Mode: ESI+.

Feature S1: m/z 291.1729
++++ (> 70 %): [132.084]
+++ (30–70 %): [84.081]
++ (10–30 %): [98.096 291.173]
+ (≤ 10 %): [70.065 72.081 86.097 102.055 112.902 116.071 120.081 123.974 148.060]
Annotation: Likely formula C13H26N2O3S ([M+H]+, ion C13H27N2O3S+). Class: Carboxylic acids and derivatives. Estimated probability 0.98. tR 2.2 min.
Annotated peaks: 84.081 C5H10N+ | 98.096 C6H12N+ | 132.084 C6H14NS+ | 291.173 precursor

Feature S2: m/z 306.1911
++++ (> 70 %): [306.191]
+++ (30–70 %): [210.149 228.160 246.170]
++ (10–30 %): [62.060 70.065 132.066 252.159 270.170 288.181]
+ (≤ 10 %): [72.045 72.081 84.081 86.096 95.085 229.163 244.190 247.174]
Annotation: Likely formula C14H27NO6 ([M+H]+, ion C14H28NO6+). Estimated probability 0.99. tR 2.3 min.
Annotated peaks: 62.060 C2H8NO+ | 70.065 C4H8N+ | 72.045 C3H6NO+ | 72.081 C4H10N+ | 84.081 C5H10N+ | 86.096 C5H12N+ | 95.085 C7H11+ | 132.066 C5H10NO3+ | 210.149 C12H20NO2+ | 228.160 C12H22NO3+ | 244.190 C13H26NO3+ | 246.170 C12H24NO4+ | 252.159 C14H22NO3+ | 270.170 C14H24NO4+ | 288.181 C14H26NO5+ | 306.191 precursor

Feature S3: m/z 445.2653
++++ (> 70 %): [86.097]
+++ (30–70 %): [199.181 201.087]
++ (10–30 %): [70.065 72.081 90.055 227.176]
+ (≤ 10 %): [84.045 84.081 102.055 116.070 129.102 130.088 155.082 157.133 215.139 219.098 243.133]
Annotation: Likely formula C20H36N4O7 ([M+H]+, ion C20H37N4O7+). Estimated probability 0.99. tR 2.3 min.
Annotated peaks: 70.065 C4H8N+ | 72.081 C4H10N+ | 84.045 C4H6NO+ | 84.081 C5H10N+ | 86.097 C5H12N+ | 90.055 C3H8NO2+ | 199.181 C11H23N2O+ | 201.087 C8H13N2O4+ | 215.139 C10H19N2O3+ | 219.098 C8H15N2O5+ | 227.176 C12H23N2O2+

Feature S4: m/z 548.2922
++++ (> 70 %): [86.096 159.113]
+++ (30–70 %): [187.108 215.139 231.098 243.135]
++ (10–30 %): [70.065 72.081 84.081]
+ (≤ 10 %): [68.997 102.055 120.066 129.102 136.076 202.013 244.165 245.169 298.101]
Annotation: The ion is C23H42N5O10+. Class: Carboxylic acids and derivatives. Estimated probability 0.99. tR 2.3 min.
Annotated peaks: 68.997 C3HO2+ | 70.065 C4H8N+ | 72.081 C4H10N+ | 84.081 C5H10N+ | 86.096 C5H12N+ | 102.055 C4H8NO2+ | 120.066 C4H10NO3+ | 129.102 C6H13N2O+ | 136.076 C8H10NO+ | 159.113 C7H15N2O2+ | 187.108 C8H15N2O3+ | 215.139 C10H19N2O3+ | 231.098 C9H15N2O5+

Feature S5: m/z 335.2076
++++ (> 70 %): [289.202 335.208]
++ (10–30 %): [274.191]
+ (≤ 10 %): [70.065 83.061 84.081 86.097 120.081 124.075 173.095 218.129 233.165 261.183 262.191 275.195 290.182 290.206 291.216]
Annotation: Formula C17H26N4O3 ([M+H]+), rings plus double bonds: 7. No structure assigned. tR 2.3 min.
Annotated peaks: 70.065 C4H8N+ | 120.081 C8H10N+ | 274.191 C16H24N3O+ | 289.202 C16H25N4O+ | 335.208 precursor

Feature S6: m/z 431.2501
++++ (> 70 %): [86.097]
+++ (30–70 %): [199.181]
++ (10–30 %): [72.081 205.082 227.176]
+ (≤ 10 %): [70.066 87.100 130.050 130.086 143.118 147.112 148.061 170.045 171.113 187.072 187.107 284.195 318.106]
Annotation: Likely formula C19H34N4O7 ([M+H]+, ion C19H35N4O7+). Estimated probability 0.97. tR 2.3 min.
Annotated peaks: 70.066 C4H8N+ | 72.081 C4H10N+ | 86.097 C5H12N+ | 148.061 C5H10NO4+ | 171.113 C8H15N2O2+ | 199.181 C11H23N2O+ | 205.082 C7H13N2O5+ | 227.176 C12H23N2O2+

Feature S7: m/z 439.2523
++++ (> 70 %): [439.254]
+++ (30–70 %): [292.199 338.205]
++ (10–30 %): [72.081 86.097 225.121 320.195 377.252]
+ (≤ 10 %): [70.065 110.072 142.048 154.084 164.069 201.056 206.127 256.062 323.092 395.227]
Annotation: Likely formula C19H36N4O6 ([M+Na]+, ion C19H36N4NaO6+). Estimated probability 0.98. tR 2.3 min.
Annotated peaks: 70.065 C4H8N+ | 72.081 C4H10N+ | 86.097 C5H12N+ | 110.072 C5H8N3+ | 142.048 C4H9NNaO3+ | 154.084 C6H13NNaO2+ | 164.069 C7H11NNaO2+ | 201.056 C12H9O3+ | 206.127 C9H17N3NaO+ | 225.121 C9H18N2NaO3+ | 292.199 C14H27N3NaO2+ | 320.195 C15H27N3NaO3+ | 338.205 C15H29N3NaO4+ | 377.252 C18H34N4NaO3+ | 395.227 C17H32N4NaO5+ | 439.254 precursor

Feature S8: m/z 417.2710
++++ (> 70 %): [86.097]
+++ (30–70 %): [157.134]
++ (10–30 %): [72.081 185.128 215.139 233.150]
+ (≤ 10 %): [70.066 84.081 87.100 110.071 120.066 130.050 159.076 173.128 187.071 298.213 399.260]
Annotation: Likely formula C19H36N4O6 ([M+H]+, ion C19H37N4O6+). Class: Polypeptides. Estimated probability 0.99. tR 2.3 min.
Annotated peaks: 72.081 C4H10N+ | 86.097 C5H12N+ | 110.071 C5H8N3+ | 157.134 C8H17N2O+ | 185.128 C9H17N2O2+ | 215.139 C10H19N2O3+ | 233.150 C10H21N2O4+

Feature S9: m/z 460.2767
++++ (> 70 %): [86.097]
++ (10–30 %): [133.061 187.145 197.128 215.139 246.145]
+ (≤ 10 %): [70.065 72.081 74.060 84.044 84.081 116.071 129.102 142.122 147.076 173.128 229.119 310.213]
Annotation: Likely formula C20H37N5O7 ([M+H]+, ion C20H38N5O7+). Estimated probability 0.99. tR 2.3 min.
Annotated peaks: 70.065 C4H8N+ | 72.081 C4H10N+ | 86.097 C5H12N+ | 133.061 C4H9N2O3+ | 142.122 C8H16NO+ | 147.076 C5H11N2O3+ | 173.128 C8H17N2O2+ | 197.128 C10H17N2O2+ | 215.139 C10H19N2O3+ | 246.145 C10H20N3O4+ | 310.213 C16H28N3O3+

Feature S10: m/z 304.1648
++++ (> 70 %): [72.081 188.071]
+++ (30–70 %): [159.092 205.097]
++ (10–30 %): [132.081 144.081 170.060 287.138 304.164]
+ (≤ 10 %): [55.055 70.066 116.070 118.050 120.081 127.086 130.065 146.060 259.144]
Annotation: [M+H]+ of C16H21N3O3. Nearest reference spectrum Val-trp, NC(C(=O)NC(Cc1c[nH]c2ccccc12)C(=O)O)C(C)C; the fit is partial, so an isomer is as likely. Compound class: Organic acids and derivatives / Carboxylic acids and derivatives. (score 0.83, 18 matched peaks). tR 2.3 min.
Annotated peaks: 55.055 C4H7+ | 70.066 C4H8N+ | 72.081 C4H10N+ | 116.070 C5H10NO2+ | 120.081 C8H10N+ | 127.086 C6H11N2O+ | 130.065 C9H8N+ | 132.081 C9H10N+ | 144.081 C10H10N+ | 146.060 C9H8NO+ | 159.092 C10H11N2+ | 170.060 C11H8NO+ | 188.071 C11H10NO2+ | 205.097 C11H13N2O2+ | 287.138 C16H19N2O3+ | 304.164 precursor

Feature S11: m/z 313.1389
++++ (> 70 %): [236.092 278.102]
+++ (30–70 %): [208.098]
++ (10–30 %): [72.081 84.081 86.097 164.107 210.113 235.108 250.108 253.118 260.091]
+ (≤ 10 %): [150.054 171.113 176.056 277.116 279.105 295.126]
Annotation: The ion is C14H21N2O6+. Class: Carboxylic acids and derivatives. Estimated probability 0.99. tR 2.4 min.
Annotated peaks: 72.081 C4H10N+ | 84.081 C5H10N+ | 86.097 C5H12N+ | 150.054 C8H8NO2+ | 164.107 C10H14NO+ | 171.113 C8H15N2O2+ | 208.098 C11H14NO3+ | 210.113 C11H16NO3+ | 235.108 C12H15N2O3+ | 236.092 C12H14NO4+ | 250.108 C13H16NO4+ | 253.118 C12H17N2O4+ | 260.091 C14H14NO4+ | 278.102 C14H16NO5+

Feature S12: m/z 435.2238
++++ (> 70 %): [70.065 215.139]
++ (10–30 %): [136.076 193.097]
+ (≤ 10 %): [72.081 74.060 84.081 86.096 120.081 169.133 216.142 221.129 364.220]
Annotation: Likely formula C21H30N4O6 ([M+H]+, ion C21H31N4O6+). Class: Polypeptides. Estimated probability 1.00. tR 2.4 min.
Annotated peaks: 70.065 C4H8N+ | 86.096 C5H12N+ | 120.081 C8H10N+ | 136.076 C8H10NO+ | 169.133 C9H17N2O+ | 193.097 C10H13N2O2+ | 215.139 C10H19N2O3+
Candidates for C21H30N4O6 [M+H]+, with the chance of each: CC(C)C(NC(=O)C1CCCN1C(=O)C(Cc1ccc(O)cc1)NC(=O)CN)C(=O)O (in silico), p=21% | something else, p=79%

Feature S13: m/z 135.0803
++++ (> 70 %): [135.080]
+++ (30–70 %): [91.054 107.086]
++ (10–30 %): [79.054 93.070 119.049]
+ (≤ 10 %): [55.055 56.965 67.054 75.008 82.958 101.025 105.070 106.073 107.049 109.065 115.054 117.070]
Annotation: The ion is C9H11O+. Estimated probability 1.00. tR 2.4 min.
Annotated peaks: 55.055 C4H7+ | 67.054 C5H7+ | 79.054 C6H7+ | 91.054 C7H7+ | 93.070 C7H9+ | 105.070 C8H9+ | 107.049 C7H7O+ | 107.086 C8H11+ | 109.065 C7H9O+ | 117.070 C9H9+ | 119.049 C8H7O+ | 135.080 precursor

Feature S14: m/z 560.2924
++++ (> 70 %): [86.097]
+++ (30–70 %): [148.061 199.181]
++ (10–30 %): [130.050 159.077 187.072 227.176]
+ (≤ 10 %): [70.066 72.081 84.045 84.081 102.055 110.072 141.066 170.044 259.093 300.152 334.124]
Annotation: Likely formula C24H41N5O10 ([M+H]+, ion C24H42N5O10+). Class: Polypeptides. Estimated probability 0.99. tR 2.4 min.
Annotated peaks: 84.045 C4H6NO+ | 84.081 C5H10N+ | 86.097 C5H12N+ | 102.055 C4H8NO2+ | 130.050 C5H8NO3+ | 141.066 C6H9N2O2+ | 148.061 C5H10NO4+ | 159.077 C6H11N2O3+ | 187.072 C7H11N2O4+ | 199.181 C11H23N2O+ | 227.176 C12H23N2O2+ | 259.093 C10H15N2O6+ | 334.124 C12H20N3O8+

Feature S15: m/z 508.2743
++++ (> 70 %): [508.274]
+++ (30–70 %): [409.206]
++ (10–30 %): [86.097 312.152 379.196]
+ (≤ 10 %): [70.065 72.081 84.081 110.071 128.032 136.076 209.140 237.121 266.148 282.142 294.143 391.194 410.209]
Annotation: Likely formula C22H39N5O7 ([M+Na]+, ion C22H39N5NaO7+). Class: Polypeptides. Estimated probability 0.97. tR 2.4 min.
Annotated peaks: 70.065 C4H8N+ | 72.081 C4H10N+ | 84.081 C5H10N+ | 86.097 C5H12N+ | 128.032 C3H7NNaO3+ | 209.140 C10H17N4O+ | 266.148 C11H21N3NaO3+ | 282.142 C11H21N3NaO4+ | 294.143 C12H21N3NaO4+ | 379.196 C16H28N4NaO5+ | 391.194 C17H28N4NaO5+ | 409.206 C17H30N4NaO6+ | 508.274 precursor
Candidates for C22H39N5O7 [M+Na]+, with the chance of each: CCC(C)C(N)C(=O)NC(C)C(=O)NC(CO)C(=O)N1CCCC1C(=O)NC(C(=O)O)C(C)C (in silico), p=5% | CC(C)CC(N)C(=O)NC(C)C(=O)NC(CO)C(=O)N1CCCC1C(=O)NC(C(=O)O)C(C)C (in silico), p=5% | something else, p=90%

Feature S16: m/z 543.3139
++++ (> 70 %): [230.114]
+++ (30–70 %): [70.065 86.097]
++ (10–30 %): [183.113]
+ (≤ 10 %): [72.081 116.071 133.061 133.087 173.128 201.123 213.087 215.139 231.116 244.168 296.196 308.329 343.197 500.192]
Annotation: Likely formula C24H42N6O8 ([M+H]+, ion C24H43N6O8+). Estimated probability 0.94. tR 2.4 min.
Annotated peaks: 70.065 C4H8N+ | 72.081 C4H10N+ | 86.097 C5H12N+ | 133.061 C4H9N2O3+ | 183.113 C9H15N2O2+ | 213.087 C9H13N2O4+ | 230.114 C9H16N3O4+ | 296.196 C15H26N3O3+ | 343.197 C15H27N4O5+

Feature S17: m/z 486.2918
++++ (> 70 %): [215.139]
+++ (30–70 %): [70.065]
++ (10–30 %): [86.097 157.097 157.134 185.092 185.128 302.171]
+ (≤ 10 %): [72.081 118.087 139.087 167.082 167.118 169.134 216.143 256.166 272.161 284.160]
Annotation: Likely formula C22H39N5O7 ([M+H]+, ion C22H40N5O7+). Class: Polypeptides. Estimated probability 1.00. tR 2.4 min.
Annotated peaks: 70.065 C4H8N+ | 72.081 C4H10N+ | 86.097 C5H12N+ | 157.097 C7H13N2O2+ | 157.134 C8H17N2O+ | 185.092 C8H13N2O3+ | 185.128 C9H17N2O2+ | 215.139 C10H19N2O3+ | 284.160 C13H22N3O4+ | 302.171 C13H24N3O5+
Candidates for C22H39N5O7 [M+H]+, with the chance of each: CC(C)CC(NC(=O)C(C)N)C(=O)NC(CO)C(=O)N1CCCC1C(=O)NC(C(=O)O)C(C)C (in silico), p=6% | CC(C)CC(N)C(=O)NC(C)C(=O)NC(CO)C(=O)N1CCCC1C(=O)NC(C(=O)O)C(C)C (in silico), p=6% | something else, p=88%

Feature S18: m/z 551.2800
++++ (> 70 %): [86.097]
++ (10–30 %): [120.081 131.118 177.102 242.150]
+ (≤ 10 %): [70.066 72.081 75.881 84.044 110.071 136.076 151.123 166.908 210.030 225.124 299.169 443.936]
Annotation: Likely formula C25H38N6O8 ([M+H]+, ion C25H39N6O8+). Class: Polypeptides. Estimated probability 0.97. tR 2.5 min.
Annotated peaks: 70.066 C4H8N+ | 72.081 C4H10N+ | 84.044 C4H6NO+ | 86.097 C5H12N+ | 110.071 C5H8N3+ | 120.081 C8H10N+ | 131.118 C6H15N2O+ | 136.076 C8H10NO+ | 151.123 C9H15N2+ | 177.102 C10H13N2O+ | 225.124 C11H17N2O3+ | 242.150 C11H20N3O3+ | 299.169 C12H27O8+
Candidates for C25H38N6O8 [M+H]+, with the chance of each: CC(C)CC(N)C(=O)NC(CCC(N)=O)C(=O)NCC(=O)NC(Cc1ccccc1)C(=O)NC(CO)C(=O)O (in silico), p=21% | something else, p=79%

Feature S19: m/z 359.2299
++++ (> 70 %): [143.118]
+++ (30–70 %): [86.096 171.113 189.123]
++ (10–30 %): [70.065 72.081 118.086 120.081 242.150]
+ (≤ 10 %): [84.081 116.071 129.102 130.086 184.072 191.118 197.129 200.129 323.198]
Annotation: Likely formula C16H30N4O5 ([M+H]+, ion C16H31N4O5+). Estimated probability 0.97. tR 2.5 min.
Annotated peaks: 70.065 C4H8N+ | 72.081 C4H10N+ | 84.081 C5H10N+ | 86.096 C5H12N+ | 118.086 C5H12NO2+ | 120.081 C8H10N+ | 129.102 C6H13N2O+ | 143.118 C7H15N2O+ | 171.113 C8H15N2O2+ | 189.123 C8H17N2O3+ | 197.129 C10H17N2O2+ | 242.150 C11H20N3O3+

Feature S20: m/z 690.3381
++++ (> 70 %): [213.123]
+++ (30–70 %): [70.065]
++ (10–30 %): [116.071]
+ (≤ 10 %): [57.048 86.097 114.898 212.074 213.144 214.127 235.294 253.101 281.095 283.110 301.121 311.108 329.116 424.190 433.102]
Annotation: The ion is C30H52N5O11S+. Estimated probability 0.91. tR 2.5 min.
Annotated peaks: 70.065 C4H8N+ | 116.071 C5H10NO2+ | 212.074 C10H14NO2S+ | 213.123 C10H17N2O3+

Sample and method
Organism or sample type: Mus musculus
Mass spectrometer: Q Exactive
Study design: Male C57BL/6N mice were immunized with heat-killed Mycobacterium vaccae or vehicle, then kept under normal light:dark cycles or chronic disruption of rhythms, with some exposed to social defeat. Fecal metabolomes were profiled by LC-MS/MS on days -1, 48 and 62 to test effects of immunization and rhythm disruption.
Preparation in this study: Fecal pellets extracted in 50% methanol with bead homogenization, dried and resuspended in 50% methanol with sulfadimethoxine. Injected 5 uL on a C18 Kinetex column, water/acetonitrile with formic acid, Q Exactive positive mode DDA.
Strain: C57BL/6N
Latitude and longitude as deposited: 40.10 N, 107.25 W
Treatment: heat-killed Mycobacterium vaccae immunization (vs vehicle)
Time: day 48
Material: feces
Setting: chronic disruption of rhythms
Social defeat: SD
Method: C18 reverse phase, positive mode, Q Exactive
Study: ONR Primary - Stool
